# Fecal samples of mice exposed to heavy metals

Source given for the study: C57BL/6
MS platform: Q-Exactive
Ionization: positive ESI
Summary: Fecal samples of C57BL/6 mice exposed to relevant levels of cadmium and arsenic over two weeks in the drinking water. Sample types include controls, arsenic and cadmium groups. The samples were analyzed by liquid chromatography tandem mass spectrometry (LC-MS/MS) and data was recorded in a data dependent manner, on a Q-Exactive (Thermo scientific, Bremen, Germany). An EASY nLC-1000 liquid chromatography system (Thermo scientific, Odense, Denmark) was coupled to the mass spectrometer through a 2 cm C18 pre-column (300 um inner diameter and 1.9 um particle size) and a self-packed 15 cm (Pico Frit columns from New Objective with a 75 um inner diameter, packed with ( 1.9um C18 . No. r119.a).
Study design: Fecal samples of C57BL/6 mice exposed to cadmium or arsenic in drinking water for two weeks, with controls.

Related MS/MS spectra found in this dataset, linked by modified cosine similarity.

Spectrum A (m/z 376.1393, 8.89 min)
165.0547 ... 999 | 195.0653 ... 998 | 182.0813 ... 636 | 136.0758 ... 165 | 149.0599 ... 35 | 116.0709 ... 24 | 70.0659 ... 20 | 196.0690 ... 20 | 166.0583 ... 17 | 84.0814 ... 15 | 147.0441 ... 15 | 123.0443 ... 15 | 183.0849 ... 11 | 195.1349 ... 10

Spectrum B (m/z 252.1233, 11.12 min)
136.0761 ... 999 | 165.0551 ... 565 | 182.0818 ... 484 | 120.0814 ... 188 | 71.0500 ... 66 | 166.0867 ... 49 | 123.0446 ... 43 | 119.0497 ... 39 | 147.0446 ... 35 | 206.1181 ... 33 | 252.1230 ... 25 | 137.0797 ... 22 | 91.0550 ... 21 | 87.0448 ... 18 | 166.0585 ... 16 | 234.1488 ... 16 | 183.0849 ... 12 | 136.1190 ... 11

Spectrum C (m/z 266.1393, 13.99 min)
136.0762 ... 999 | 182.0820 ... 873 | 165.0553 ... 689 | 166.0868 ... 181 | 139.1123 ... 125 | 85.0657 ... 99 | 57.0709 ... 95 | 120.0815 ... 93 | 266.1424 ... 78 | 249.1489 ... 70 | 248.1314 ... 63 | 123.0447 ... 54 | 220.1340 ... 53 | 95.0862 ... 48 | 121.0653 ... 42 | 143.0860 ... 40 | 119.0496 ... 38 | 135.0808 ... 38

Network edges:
C = B +CH2 (14.0160)
A = B +C6H4O3 (124.0160)

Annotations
B: Level 2: Tyr-C4:0 | C13H17NO4 | [M+H]+ | C(c1ccc(O)cc1)C(NC(=O)CCC)C(=O)O
C: Ion formula C14H20NO4+; adduct and structure open.
A: Ion formula C19H22NO7+; adduct and structure open.
